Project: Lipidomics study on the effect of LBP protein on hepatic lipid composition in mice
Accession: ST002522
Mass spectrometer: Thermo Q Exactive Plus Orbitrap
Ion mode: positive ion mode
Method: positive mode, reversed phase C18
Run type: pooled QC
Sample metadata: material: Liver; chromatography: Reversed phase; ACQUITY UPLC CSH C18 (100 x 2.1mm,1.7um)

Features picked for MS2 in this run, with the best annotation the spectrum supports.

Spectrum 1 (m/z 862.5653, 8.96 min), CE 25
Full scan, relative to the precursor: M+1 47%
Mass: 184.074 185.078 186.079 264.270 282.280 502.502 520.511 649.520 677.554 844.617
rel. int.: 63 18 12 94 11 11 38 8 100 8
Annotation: Lipid: PS 42:7 (C48H80NO10P, [M+H]+).

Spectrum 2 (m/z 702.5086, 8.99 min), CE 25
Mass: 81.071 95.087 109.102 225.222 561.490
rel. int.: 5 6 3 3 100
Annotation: [M+H]+ of PE 33:2, C38H72NO8P (rule-based lipid annotation).

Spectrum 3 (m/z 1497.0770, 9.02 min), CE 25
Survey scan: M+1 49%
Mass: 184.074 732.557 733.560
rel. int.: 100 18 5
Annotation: [2M+NH4]+ of PE 36:4, C41H74NO8P. Another ion of the same compound would help confirm this. (p = 0.91)

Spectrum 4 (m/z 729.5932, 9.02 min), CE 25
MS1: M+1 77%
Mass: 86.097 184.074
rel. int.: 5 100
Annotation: [M+H]+ of SM 36:2;O2, C41H81N2O6P. (p = 0.97)

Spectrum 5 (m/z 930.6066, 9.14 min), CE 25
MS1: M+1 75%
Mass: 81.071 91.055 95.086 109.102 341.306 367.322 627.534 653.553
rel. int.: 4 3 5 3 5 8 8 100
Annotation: Fragments are those of a phosphatidylinositol. Mass fits PI 40:5, C49H85O13P, as [M+NH4]+. Only the total of carbons and double bonds is known.

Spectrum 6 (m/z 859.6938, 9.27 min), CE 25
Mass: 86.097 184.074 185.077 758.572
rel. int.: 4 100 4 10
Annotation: No annotation.

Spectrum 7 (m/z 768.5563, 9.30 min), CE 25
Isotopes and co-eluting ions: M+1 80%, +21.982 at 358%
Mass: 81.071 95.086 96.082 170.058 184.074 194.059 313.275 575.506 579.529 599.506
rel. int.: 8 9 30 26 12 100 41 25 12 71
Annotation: Ion formula C43H79NO8P+; adduct and structure open. Likely class: Glycerophospholipids. (p = 0.91)

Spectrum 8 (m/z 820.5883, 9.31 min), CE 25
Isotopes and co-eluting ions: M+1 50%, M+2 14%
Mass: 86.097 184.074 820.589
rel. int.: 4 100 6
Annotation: Likely formula C47H82NO8P ([M+H]+, ion C47H83NO8P+). (p = 0.96)

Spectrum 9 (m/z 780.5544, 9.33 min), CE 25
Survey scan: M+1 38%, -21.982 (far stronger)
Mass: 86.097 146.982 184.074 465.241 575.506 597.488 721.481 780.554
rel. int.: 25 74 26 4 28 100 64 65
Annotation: Likely formula C42H80NO8P ([M+Na]+, ion C42H80NNaO8P+). (p = 0.99)

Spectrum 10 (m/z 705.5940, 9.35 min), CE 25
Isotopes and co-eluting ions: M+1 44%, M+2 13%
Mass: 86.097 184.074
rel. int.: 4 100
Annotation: Ion formula C39H82N2O6P+; adduct and structure open. (p = 1.00)

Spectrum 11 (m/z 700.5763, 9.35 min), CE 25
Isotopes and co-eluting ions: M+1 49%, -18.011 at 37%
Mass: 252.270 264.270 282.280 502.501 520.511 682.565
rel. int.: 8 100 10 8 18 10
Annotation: Level 3: HexCer 18:1;O2/16:0 | C40H77NO8 | [M+H]+.

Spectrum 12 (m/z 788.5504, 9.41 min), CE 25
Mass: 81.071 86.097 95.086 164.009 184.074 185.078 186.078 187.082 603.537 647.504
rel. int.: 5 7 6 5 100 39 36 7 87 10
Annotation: Likely formula C42H78NO10P ([M+H]+, ion C42H79NO10P+). Likely class: Glycerophospholipids. (p = 0.97)

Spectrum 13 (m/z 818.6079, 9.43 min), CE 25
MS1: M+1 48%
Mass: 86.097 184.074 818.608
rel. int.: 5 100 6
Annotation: [M+H]+ of PC O-40:7, C48H84NO7P (rule-based lipid annotation).

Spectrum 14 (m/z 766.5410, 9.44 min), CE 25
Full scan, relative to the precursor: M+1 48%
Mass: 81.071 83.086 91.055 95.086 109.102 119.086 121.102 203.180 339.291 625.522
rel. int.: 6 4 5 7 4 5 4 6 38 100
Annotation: [M+H]+ of PE 38:5, C43H76NO8P (rule-based lipid annotation).

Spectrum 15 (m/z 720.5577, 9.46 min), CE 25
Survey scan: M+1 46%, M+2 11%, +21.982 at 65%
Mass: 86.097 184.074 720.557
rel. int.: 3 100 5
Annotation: Ion formula C39H79NO8P+; adduct and structure open. Likely class: Glycerophospholipids. (p = 1.00)

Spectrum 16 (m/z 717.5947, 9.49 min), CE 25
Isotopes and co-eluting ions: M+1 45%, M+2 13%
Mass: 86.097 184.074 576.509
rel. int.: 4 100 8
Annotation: Likely formula C40H81N2O6P ([M+H]+, ion C40H82N2O6P+). (p = 1.00)

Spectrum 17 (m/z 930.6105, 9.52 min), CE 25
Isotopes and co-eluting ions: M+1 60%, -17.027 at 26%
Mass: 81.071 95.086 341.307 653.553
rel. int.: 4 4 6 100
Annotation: Level 3: PI 40:5 | C49H85O13P | [M+NH4]+.

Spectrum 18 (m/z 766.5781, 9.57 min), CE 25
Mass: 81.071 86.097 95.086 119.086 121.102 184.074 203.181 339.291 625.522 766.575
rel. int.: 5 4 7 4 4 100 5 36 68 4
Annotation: Ion formula C44H81NO7P+; adduct and structure open. (p = 0.90)

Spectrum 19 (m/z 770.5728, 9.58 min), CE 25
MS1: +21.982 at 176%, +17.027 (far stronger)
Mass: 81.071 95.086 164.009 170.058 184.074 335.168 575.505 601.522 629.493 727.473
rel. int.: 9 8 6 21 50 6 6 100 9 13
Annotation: [M+H]+ of PE 38:3, C43H80NO8P. (p = 0.94)

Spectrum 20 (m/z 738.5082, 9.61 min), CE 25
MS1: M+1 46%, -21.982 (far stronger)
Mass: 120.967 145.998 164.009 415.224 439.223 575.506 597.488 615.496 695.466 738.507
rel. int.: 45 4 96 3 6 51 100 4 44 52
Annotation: Likely formula C39H74NO8P ([M+Na]+, ion C39H74NNaO8P+). Likely class: Glycerophospholipids. (p = 0.94)

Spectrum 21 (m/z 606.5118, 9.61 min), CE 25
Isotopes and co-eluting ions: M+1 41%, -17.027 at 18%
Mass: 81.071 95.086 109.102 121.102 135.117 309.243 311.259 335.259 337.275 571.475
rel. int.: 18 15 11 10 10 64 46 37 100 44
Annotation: DG 34:4, C37H64O5, [M+NH4]+; diacylglycerol by its class-specific fragments.

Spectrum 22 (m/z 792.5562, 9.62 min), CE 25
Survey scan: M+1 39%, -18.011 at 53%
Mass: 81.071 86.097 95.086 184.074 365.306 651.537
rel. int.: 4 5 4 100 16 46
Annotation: Ion formula C43H80NNaO8P+; adduct and structure open. Likely class: Glycerophospholipids. Another ion of the same compound would help confirm this. (p = 0.98)

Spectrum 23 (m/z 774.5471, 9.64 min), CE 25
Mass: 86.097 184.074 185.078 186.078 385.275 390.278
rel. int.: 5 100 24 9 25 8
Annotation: Ion formula C45H77NO7P+; adduct and structure open. (p = 0.99)

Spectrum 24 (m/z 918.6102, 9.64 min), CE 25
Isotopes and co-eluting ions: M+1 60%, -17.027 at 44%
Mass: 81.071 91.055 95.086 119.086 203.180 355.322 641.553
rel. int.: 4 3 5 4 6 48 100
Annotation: phosphatidylinositol; PI 39:4; C48H85O13P; [M+NH4]+.

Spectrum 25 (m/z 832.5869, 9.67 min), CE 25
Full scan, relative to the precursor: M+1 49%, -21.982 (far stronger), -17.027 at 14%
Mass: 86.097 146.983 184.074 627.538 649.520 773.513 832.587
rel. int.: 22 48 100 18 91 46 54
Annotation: Ion formula C46H84NNaO8P+; adduct and structure open. (p = 0.97)

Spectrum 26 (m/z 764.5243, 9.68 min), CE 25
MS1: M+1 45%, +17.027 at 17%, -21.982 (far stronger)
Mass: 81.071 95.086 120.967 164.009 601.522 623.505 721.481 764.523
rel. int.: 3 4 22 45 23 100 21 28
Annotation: Likely formula C41H76NO8P ([M+Na]+, ion C41H76NNaO8P+). (p = 0.95)

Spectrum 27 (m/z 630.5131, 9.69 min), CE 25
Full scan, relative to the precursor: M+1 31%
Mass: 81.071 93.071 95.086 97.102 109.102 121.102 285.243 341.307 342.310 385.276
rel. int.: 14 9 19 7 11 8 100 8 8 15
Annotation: Level 3: DG 14:0_22:6 | C39H64O5 | [M+NH4]+.

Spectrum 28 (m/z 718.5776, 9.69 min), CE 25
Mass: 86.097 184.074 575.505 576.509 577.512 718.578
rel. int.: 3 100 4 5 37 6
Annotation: Likely formula C40H80NO7P ([M+H]+, ion C40H81NO7P+). (p = 0.93)

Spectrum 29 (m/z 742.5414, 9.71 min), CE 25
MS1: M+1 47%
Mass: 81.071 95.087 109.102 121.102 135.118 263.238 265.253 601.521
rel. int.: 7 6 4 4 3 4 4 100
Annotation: [M+H]+ of PE 36:3, C41H76NO8P (rule-based lipid annotation).

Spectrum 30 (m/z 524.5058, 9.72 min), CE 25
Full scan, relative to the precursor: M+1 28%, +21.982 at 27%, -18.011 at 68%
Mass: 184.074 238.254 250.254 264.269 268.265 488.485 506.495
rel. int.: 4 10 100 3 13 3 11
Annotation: Likely formula C33H65NO3 ([M+H]+, ion C33H66NO3+). (p = 1.00)

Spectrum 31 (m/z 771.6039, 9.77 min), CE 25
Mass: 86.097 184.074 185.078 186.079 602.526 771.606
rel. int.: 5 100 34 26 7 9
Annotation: No confident match or formula.

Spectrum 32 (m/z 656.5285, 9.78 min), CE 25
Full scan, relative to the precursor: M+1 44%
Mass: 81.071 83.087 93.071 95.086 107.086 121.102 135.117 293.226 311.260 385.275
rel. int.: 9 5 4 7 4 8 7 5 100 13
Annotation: [M+NH4]+ of DG 16:1_22:6, C41H66O5 (rule-based lipid annotation). Chain lengths come from the fragments; sn-positions and double-bond positions are open.

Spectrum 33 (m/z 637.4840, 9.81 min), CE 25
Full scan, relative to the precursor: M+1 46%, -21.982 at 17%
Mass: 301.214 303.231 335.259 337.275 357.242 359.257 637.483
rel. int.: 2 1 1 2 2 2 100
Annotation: Likely formula C39H66O5 ([M+Na]+, ion C39H66NaO5+). (p = 0.95)

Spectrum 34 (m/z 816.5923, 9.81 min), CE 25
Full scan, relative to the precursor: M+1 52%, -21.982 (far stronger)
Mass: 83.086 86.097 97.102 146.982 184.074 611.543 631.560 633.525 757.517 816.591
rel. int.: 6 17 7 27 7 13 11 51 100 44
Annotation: Likely formula C46H84NO7P ([M+Na]+, ion C46H84NNaO7P+). (p = 0.93)

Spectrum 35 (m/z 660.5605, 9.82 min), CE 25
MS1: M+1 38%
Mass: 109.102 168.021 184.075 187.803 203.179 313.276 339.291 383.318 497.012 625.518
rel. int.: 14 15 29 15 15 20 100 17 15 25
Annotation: Likely formula C41H70O5 ([M+NH4]+, ion C41H74NO5+). Likely class: Glycerolipids. (p = 1.00)

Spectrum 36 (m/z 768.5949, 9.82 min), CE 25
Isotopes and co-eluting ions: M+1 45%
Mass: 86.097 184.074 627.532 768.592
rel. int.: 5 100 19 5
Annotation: [M+H]+ of PC O-36:4, C44H82NO7P (rule-based lipid annotation).

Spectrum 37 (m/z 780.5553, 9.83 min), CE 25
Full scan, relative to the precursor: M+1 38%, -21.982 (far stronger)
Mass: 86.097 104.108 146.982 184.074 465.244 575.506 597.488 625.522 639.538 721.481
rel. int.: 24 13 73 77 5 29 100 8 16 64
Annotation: Ion formula C42H80NNaO8P+; adduct and structure open. (p = 0.99)

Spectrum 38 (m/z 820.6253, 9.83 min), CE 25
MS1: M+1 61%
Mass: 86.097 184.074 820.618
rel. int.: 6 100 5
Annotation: Likely formula C48H86NO7P ([M+H]+, ion C48H87NO7P+). (p = 0.91)
